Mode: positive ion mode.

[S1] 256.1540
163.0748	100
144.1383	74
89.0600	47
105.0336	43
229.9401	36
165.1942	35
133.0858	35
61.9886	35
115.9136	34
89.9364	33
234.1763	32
Composition C13H22NO4+; not identified further. Another ion of the same compound would help confirm this. It comes off at 1083 s. Energy setting: 30.
Fragment ions: 89.0600: C4H9O2+; 105.0336: C7H5O+; 133.0858: C6H13O3+; 163.0748: C10H11O2+ loss of C3H11NO2

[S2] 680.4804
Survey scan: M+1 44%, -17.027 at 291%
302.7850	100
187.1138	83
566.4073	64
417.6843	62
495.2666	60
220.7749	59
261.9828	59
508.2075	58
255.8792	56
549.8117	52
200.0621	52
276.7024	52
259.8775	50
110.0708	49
Unassigned. It comes off at 1066 s. Energy setting: 30.

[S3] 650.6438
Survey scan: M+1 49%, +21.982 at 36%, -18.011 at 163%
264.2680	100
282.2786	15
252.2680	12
[M+H]+ of Cer 18:1;O2/24:0, C42H83NO3 (rule-based lipid annotation). It comes off at 1074 s. Energy setting: 30.

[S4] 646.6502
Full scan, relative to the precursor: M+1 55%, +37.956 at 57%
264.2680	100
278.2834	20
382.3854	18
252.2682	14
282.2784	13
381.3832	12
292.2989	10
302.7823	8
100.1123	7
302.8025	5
The ion is best explained as C43H84NO2+. It comes off at 1099 s. Energy setting: 30.
Fragment ions: 100.1123: C6H14N+; 252.2682: C17H34N+

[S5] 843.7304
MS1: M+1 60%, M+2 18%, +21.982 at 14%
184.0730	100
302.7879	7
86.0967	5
SM 44:1;O2, C49H99N2O6P, [M+H]+; sphingomyelin by its class-specific fragments. It comes off at 1107 s. Energy setting: 30.
Fragment ions: 86.0967: C5H12N+; 184.0730: C5H15NO4P+

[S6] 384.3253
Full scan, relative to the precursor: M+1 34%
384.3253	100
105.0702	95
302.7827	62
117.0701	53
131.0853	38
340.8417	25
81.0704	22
Composition C26H42NO+; not identified further. Possibly formed in the source. It comes off at 1117 s. Energy setting: 30.
Fragment ions: 81.0704: C6H9+; 105.0702: C8H9+; 117.0701: C9H9+; 131.0853: C10H11+; 384.3253: precursor

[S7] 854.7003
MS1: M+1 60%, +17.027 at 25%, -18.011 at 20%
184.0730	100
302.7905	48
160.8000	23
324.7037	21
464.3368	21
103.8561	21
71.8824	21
Lipid: PC O-42:3 (C50H96NO7P, [M+H]+). It comes off at 1090 s. Energy setting: 30.
Fragment ions: 184.0730: C5H15NO4P+

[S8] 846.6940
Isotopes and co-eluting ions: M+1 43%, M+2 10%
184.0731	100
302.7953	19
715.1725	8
Level 3: PC 40:0 | C48H96NO8P | [M+H]+. It comes off at 1122 s. Energy setting: 30.
Fragment ions: 184.0731: C5H15NO4P+

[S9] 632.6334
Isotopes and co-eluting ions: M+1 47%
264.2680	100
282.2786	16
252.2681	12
Lipid: Cer 18:1;O2/24:0 (C42H83NO3, [M+H-H2O]+). It comes off at 1073 s. Energy setting: 30.

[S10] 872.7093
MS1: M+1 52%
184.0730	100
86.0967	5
Level 3: PC 42:1 | C50H98NO8P | [M+H]+. It comes off at 1124 s. Energy setting: 30.
Fragment ions: 86.0967: C5H12N+; 184.0730: C5H15NO4P+

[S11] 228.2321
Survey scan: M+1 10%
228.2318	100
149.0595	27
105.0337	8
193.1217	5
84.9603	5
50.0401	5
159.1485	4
Not annotated. It comes off at 1089 s. Energy setting: 30.

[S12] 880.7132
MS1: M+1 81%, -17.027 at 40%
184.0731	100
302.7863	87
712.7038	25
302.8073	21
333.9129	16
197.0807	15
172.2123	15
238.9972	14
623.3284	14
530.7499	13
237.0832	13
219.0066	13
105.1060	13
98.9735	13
Lipid: PC O-44:4 (C52H98NO7P, [M+H]+). It comes off at 1111 s. Energy setting: 30.
Fragment ions: 184.0731: C5H15NO4P+; 197.0807: C10H13O4+; 219.0066: C7H8O6P+

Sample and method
Acquired on: Thermo Q Exactive HF-X Orbitrap
Preparation in this study: Cells treated 24 h, MTBE/methanol lipid extraction with SPLASH LIPIDOMIX internal standard; reversed phase C30 LC, Q Exactive HF-X, polarity switching, MS 200-1400 m/z.
Run details: method: data-dependent MS2, positive mode; run type: pooled QC; material: Hep3B Cells; chromatography: Reversed phase; Thermo Accucore C30 (150 x 2.1mm,2.6um)
Study: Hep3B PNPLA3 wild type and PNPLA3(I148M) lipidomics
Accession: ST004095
